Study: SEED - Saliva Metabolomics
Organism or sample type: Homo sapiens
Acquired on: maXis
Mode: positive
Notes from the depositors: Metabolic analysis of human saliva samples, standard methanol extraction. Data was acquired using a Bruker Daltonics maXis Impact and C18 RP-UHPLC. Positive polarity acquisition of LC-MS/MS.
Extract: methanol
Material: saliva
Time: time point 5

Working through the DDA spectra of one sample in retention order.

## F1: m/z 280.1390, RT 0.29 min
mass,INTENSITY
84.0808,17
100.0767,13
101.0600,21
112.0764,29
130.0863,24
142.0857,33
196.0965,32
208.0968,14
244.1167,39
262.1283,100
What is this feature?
Likely formula C11H21NO7 ([M+H]+, ion C11H22NO7+). Confidence 0.99.
Peak formulas, by exact mass: 262.1283 C11H20NO6+ (H2O lost); 208.0968 C11H14NO3+ (H8O4 lost); 196.0965 C10H14NO3+ (CH8O4 lost); 142.0857 C7H12NO2+ (C4H10O5 lost); 130.0863 C6H12NO2+ (C5H10O5 lost); 112.0764 C6H10NO+ (C5H12O6 lost); 101.0600 C5H9O2+ (C6H13NO5 lost); 100.0767 C5H10NO+ (C6H12O6 lost); 84.0808 C5H10N+ (C6H12O7 lost)
Structure candidates for C11H21NO7 [M+H]+, most likely first: O=C(O)CCCCNCC(=O)C(O)C(O)C(O)CO, p=0.17; O=CC(NCCCCC(=O)O)C(O)C(O)C(O)CO, p=0.05; O=C(O)CCCCNCC1(O)OC(CO)C(O)C1O (in silico), p=0.03; something else, p=0.75

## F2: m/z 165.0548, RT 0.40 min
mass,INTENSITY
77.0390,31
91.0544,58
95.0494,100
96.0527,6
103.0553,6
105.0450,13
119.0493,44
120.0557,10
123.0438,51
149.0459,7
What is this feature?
The ion is C9H9O3+. Confidence 1.00.
Peak formulas, by exact mass: 123.0438 C7H7O2+ (C2H2O lost); 119.0493 C8H7O+ (CH2O2 lost); 103.0553 C8H7+ (CH2O3 lost); 95.0494 C6H7O+ (C3H2O2 lost); 91.0544 C7H7+ (C2H2O3 lost); 77.0390 C6H5+ (C3H4O3 lost)

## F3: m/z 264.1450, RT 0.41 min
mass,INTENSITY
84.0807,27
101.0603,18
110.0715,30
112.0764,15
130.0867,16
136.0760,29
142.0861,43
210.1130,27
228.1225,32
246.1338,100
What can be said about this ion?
Tentative composition C11H22NO6+. Confidence 0.69.
Peak formulas, by exact mass: 246.1338 C11H20NO5+ (H2O lost); 228.1225 C11H18NO4+ (2 H2O lost); 210.1130 C11H16NO3+ (3 H2O lost); 142.0861 C7H12NO2+ (C4H10O4 lost); 136.0760 C8H10NO+ (C3H12O5 lost); 130.0867 C6H12NO2+ (C5H10O4 lost); 112.0764 C6H10NO+ (C5H12O5 lost); 101.0603 C5H9O2+ (C6H13NO4 lost); 84.0807 C5H10N+ (C6H12O6 lost)

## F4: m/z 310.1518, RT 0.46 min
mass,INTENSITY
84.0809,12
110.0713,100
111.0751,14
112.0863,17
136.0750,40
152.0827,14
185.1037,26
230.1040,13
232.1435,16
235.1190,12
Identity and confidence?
Likely formula C13H19N5O4 ([M+H]+, ion C13H20N5O4+). Confidence 0.97.
Peak formulas, by exact mass: 235.1190 C11H15N4O2+ (C2H5NO2 lost); 230.1040 C11H12N5O+ (C2H8O3 lost); 185.1037 C7H13N4O2+ (C6H7NO2 lost); 152.0827 C7H10N3O+ (C6H10N2O3 lost); 112.0863 C5H10N3+ (C8H10N2O4 lost); 110.0713 C5H8N3+; 84.0809 C5H10N+
Structure candidates for C13H19N5O4 [M+H]+, most likely first: O=C(O)CNC(=O)C(Cc1cnc[nH]1)NC(=O)C1CCCN1, p=0.10; NC(Cc1cnc[nH]1)C(=O)NCC(=O)N1CCCC1C(=O)O, p=0.04; something else, p=0.86

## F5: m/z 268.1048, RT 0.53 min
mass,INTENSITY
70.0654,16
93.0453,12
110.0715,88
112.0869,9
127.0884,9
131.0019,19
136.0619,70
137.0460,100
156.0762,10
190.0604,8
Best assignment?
Likely formula C10H13N5O4 ([M+H]+, ion C10H14N5O4+). Confidence 1.00.
Peak formulas, by exact mass: 190.0604 C9H8N3O2+ (CH6N2O2 lost); 156.0762 C6H10N3O2+ (C4H4N2O2 lost); 137.0460 C5H5N4O+ (C5H9NO3 lost); 136.0619 C5H6N5+ (C5H8O4 lost); 112.0869 C5H10N3+ (C5H4N2O4 lost); 110.0715 C5H8N3+ (C5H6N2O4 lost); 93.0453 C5H5N2+ (C5H9N3O4 lost); 70.0654 C4H8N+ (C6H6N4O4 lost)
Structure candidates for C10H13N5O4 [M+H]+, most likely first: Adenosine, Nc1ncnc2c1ncn2C1OC(CO)C(O)C1O, p=0.20; something else, p=0.80

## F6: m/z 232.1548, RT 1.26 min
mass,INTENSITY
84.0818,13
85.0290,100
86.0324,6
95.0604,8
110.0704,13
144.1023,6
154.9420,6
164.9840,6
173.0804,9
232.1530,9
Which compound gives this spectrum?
Fragments are those of a acylcarnitine. Mass fits CAR 4:0, C11H21NO4, as [M+H]+.
Peak formulas, by exact mass: 232.1530 C11H22NO4+ precursor; 173.0804 C8H13O4+ (C3H9N lost); 144.1023 C7H14NO2+ (C4H8O2 lost); 85.0290 C4H5O2+ (C7H17NO2 lost); 84.0818 C5H10N+ (C6H12O4 lost)

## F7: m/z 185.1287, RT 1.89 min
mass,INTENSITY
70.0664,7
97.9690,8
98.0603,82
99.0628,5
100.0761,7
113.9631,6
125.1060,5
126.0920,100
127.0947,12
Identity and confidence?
Likely formula C9H16N2O2 ([M+H]+, ion C9H17N2O2+). Confidence 0.96.
Peak formulas, by exact mass: 126.0920 C7H12NO+ (C2H5NO lost); 100.0761 C5H10NO+ (C4H7NO lost); 98.0603 C5H8NO+ (C4H9NO lost); 70.0664 C4H8N+ (C5H9NO2 lost)
Structure candidates for C9H16N2O2 [M+H]+, most likely first: N-[3-(2-oxopyrrolidin-1-yl)propyl]acetamide, CC(=O)NCCCN1CCCC1=O, p=0.59; something else, p=0.41

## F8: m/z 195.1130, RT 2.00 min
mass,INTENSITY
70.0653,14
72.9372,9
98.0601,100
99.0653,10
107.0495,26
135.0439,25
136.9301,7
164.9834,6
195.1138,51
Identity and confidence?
The ion is C10H15N2O2+. Confidence 1.00.
Peak formulas, by exact mass: 195.1138 C10H15N2O2+ precursor; 135.0439 C8H7O2+ (C2H8N2 lost); 107.0495 C7H7O+ (C3H8N2O lost); 98.0601 C5H8NO+ (C5H7NO lost); 70.0653 C4H8N+ (C6H7NO2 lost)

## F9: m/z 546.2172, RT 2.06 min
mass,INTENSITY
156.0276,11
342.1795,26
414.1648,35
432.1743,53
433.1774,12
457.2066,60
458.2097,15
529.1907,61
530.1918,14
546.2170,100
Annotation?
Likely formula C23H33N5O9 ([M+Na]+, ion C23H33N5NaO9+). Confidence 0.99.
Peak formulas, by exact mass: 546.2170 C23H33N5NaO9+ precursor; 529.1907 C23H30N4NaO9+ (NH3 lost)
Structure candidates for C23H33N5O9 [M+Na]+, most likely first: CC(C)CC(N)C(=O)NC(Cc1ccc(O)cc1)C(=O)NC(CC(=O)O)C(=O)NC(CC(N)=O)C(=O)O (in silico), p=0.09; CCC(C)C(N)C(=O)NC(Cc1ccc(O)cc1)C(=O)NC(CC(=O)O)C(=O)NC(CC(N)=O)C(=O)O (in silico), p=0.07; something else, p=0.84

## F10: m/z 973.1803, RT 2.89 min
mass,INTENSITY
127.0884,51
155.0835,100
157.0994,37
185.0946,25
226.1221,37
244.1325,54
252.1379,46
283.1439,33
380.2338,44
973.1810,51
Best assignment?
No confident match or formula.

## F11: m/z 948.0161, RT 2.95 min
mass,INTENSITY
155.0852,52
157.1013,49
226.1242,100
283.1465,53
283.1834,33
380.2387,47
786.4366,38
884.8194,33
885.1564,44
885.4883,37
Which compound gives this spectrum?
No confident match or formula.

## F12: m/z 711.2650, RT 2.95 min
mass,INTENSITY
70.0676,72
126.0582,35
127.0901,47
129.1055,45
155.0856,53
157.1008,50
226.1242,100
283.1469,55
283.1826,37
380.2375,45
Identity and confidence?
No annotation.

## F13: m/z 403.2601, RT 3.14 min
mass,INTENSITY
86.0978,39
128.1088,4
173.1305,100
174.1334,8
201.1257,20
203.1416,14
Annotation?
No confident match or formula.

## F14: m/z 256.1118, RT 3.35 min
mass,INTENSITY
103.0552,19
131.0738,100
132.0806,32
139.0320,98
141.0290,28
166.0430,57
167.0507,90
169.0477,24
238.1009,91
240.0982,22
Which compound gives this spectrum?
Level 3: C13H18ClNO2 | [M+H]+ | Radafaxine or isomer | CC1NC(C)(C)COC1(O)c1cccc(Cl)c1.
Peak formulas, by exact mass: 238.1009 C13H17ClNO+ (H2O lost); 167.0507 C9H10ClN+•; 166.0430 C9H9ClN+ (C4H10O2 lost); 139.0320 C8H8Cl+ (C5H11NO2 lost); 132.0806 C9H10N+ (C4H9ClO2 lost); 131.0738 C9H9N+•; 103.0552 C8H7+ (C5H12ClNO2 lost)

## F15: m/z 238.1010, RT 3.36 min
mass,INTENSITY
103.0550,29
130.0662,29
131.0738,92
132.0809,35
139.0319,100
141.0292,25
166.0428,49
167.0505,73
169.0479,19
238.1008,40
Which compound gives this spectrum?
The ion is C13H17ClNO+. Confidence 1.00.
Peak formulas, by exact mass: 238.1008 C13H17ClNO+ precursor; 167.0505 C9H10ClN+•; 166.0428 C9H9ClN+ (C4H8O lost); 139.0319 C8H8Cl+ (C5H9NO lost); 132.0809 C9H10N+ (C4H7ClO lost); 131.0738 C9H9N+•; 130.0662 C9H8N+ (C4H9ClO lost); 103.0550 C8H7+ (C5H10ClNO lost)

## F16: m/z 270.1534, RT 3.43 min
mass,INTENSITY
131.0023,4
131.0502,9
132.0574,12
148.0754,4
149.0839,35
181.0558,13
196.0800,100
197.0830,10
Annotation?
Likely formula C14H23NO2S ([M+H]+, ion C14H24NO2S+). Confidence 0.99.
Peak formulas, by exact mass: 196.0800 C10H14NOS+ (C4H10O lost); 181.0558 C9H11NOS+•; 149.0839 C9H11NO+•; 148.0754 C9H10NO+ (C5H14OS lost); 132.0574 C9H8O+•; 131.0502 C9H7O+ (C5H17NOS lost)

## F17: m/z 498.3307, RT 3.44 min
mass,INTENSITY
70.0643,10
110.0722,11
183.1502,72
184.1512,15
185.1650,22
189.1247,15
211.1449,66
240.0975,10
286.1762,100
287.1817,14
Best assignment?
Likely formula C24H43N5O6 ([M+H]+, ion C24H44N5O6+). Confidence 0.96.
Peak formulas, by exact mass: 286.1762 C13H24N3O4+; 240.0975 C10H14N3O4+; 211.1449 C11H19N2O2+; 189.1247 C8H17N2O3+; 185.1650 C10H21N2O+; 183.1502 C10H19N2O+; 110.0722 C5H8N3+; 70.0643 C4H8N+

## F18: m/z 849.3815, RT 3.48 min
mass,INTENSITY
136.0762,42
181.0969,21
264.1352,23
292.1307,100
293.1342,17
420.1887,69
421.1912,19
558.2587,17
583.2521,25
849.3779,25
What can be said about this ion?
Likely formula C41H52N8O12 ([M+H]+, ion C41H53N8O12+). Confidence 0.94.
Peak formulas, by exact mass: 849.3779 C41H53N8O12+ precursor; 264.1352 C13H18N3O3+; 181.0969 C9H13N2O2+; 136.0762 C8H10NO+
Structure candidates for C41H52N8O12 [M+H]+, most likely first: CC(O)C(NC(=O)C(Cc1ccc(O)cc1)NC(=O)C(CCC(N)=O)NC(=O)C(CCC(N)=O)NC(=O)C(N)Cc1ccc(O)cc1)C(=O)NC(Cc1ccccc1)C(=O)O (in silico), p=0.19; something else, p=0.81

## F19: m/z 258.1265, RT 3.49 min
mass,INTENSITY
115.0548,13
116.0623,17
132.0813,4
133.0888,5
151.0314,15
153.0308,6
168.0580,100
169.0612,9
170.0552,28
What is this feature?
Likely formula C13H20ClNO2 ([M+H]+, ion C13H21ClNO2+). Confidence 0.95.
Peak formulas, by exact mass: 168.0580 C9H11ClN+ (C4H10O2 lost); 132.0813 C9H10N+ (C4H11ClO2 lost); 116.0623 C9H8+•; 115.0548 C9H7+ (C4H14ClNO2 lost)
Structure candidates for C13H20ClNO2 [M+H]+, most likely first: CC(NC(C)(C)CO)C(O)c1cccc(Cl)c1, p=0.39; something else, p=0.61

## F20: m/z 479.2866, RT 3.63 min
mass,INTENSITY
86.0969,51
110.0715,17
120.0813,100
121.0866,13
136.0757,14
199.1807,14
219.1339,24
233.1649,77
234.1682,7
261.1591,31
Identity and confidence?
Likely formula C24H38N4O6 ([M+H]+, ion C24H39N4O6+). Confidence 0.98.
Peak formulas, by exact mass: 261.1591 C15H21N2O2+; 233.1649 C14H21N2O+; 219.1339 C9H19N2O4+; 199.1807 C11H23N2O+; 136.0757 C8H10NO+; 120.0813 C8H10N+; 110.0715 C5H8N3+; 86.0969 C5H12N+

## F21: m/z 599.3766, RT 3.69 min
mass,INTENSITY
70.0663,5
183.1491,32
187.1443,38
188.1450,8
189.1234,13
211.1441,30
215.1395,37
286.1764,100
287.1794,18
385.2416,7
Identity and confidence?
Likely formula C28H50N6O8 ([M+H]+, ion C28H51N6O8+). Confidence 0.98.
Peak formulas, by exact mass: 385.2416 C13H33N6O7+; 286.1764 C13H24N3O4+; 215.1395 C10H19N2O3+; 211.1441 C11H19N2O2+; 189.1234 C8H17N2O3+; 187.1443 C9H19N2O2+; 183.1491 C10H19N2O+; 70.0663 C4H8N+

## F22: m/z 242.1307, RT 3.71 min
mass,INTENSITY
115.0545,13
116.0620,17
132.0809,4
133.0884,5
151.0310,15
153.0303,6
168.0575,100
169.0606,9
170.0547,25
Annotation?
[M+H]+ of C13H20ClNO: threo-Dihydrobupropion, CC(NC(C)(C)C)C(O)c1cccc(Cl)c1, or an isomer much like it. Confidence 0.92.
Peak formulas, by exact mass: 168.0575 C9H11ClN+ (C4H10O lost); 132.0809 C9H10N+ (C4H11ClO lost); 116.0620 C9H8+•; 115.0545 C9H7+ (C4H14ClNO lost)
Structure candidates for C13H20ClNO [M+H]+, most likely first: threo-Dihydrobupropion, CC(NC(C)(C)C)C(O)c1cccc(Cl)c1, p=0.46; something else, p=0.54

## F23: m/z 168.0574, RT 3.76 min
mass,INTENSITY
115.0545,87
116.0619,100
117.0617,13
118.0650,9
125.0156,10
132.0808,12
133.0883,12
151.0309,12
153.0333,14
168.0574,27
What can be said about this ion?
The ion is C9H11ClN+. Possibly formed in the source. Confidence 1.00.
Peak formulas, by exact mass: 168.0574 C9H11ClN+ precursor; 151.0309 C9H8Cl+ (NH3 lost); 132.0808 C9H10N+ (HCl lost); 125.0156 C7H6Cl+ (C2H5N lost); 116.0619 C9H8+•

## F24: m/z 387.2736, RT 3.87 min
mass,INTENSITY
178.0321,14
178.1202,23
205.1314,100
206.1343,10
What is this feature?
The ion is C20H36N4NaO2+. Confidence 0.98.
Peak formulas, by exact mass: 205.1314 C10H18N2NaO+ (C10H18N2O lost); 178.1202 C9H17NNaO+

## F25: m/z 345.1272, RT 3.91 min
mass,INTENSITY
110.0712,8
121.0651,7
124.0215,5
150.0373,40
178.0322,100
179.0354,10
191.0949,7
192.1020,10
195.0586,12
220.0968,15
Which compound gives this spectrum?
Likely formula C18H20N2O3S ([M+H]+, ion C18H21N2O3S+). Confidence 0.97.
Peak formulas, by exact mass: 220.0968 C12H14NO3+ (C6H7NS lost); 195.0586 C9H11N2OS+ (C9H10O2 lost); 192.1020 C11H14NO2+ (C7H7NOS lost); 178.0322 C9H8NOS+ (C9H13NO2 lost); 150.0373 C8H8NS+ (C10H13NO3 lost); 124.0215 C6H6NS+; 121.0651 C8H9O+
Structure candidates for C18H20N2O3S [M+H]+, most likely first: COc1ccc(C2Sc3ccccc3N(CCN)C(=O)C2O)cc1 (in silico), p=0.22; something else, p=0.78

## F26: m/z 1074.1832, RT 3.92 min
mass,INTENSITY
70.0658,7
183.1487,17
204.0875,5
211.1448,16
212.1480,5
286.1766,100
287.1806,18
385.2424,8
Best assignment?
Not annotated.

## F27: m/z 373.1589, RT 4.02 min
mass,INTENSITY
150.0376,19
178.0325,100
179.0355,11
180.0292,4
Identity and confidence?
[M+H]+, C20H24N2O3S, COc1ccc(C2Sc3ccccc3N(CCN(C)C)C(=O)C2O)cc1, Desacetyldiltiazem [level 2].
Peak formulas, by exact mass: 178.0325 C9H8NOS+ (C11H17NO2 lost); 150.0376 C8H8NS+

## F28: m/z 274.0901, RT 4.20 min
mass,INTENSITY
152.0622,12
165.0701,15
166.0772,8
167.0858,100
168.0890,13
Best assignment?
The ion is C15H16NO2S+. Class: Benzene and substituted derivatives. Confidence 0.99.
Peak formulas, by exact mass: 167.0858 C13H11+ (C2H5NO2S lost); 165.0701 C13H9+ (C2H7NO2S lost); 152.0622 C12H8+•

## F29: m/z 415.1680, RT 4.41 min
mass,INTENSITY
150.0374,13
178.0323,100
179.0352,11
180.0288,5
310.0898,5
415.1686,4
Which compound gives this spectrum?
Diltiazem, C22H26N2O4S, [M+H]+, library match (level 2). SMILES COc1ccc(C2Sc3ccccc3N(CCN(C)C)C(=O)C2OC(C)=O)cc1.
Peak formulas, by exact mass: 415.1686 C22H27N2O4S+ precursor; 310.0898 C18H16NO2S+ (C4H11NO2 lost); 180.0288 C8H6NO4+; 178.0323 C9H8NOS+; 150.0374 C8H8NS+

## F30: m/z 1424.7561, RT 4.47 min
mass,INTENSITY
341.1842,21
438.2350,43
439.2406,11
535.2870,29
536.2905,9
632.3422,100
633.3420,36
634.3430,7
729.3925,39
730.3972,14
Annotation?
Unknown.
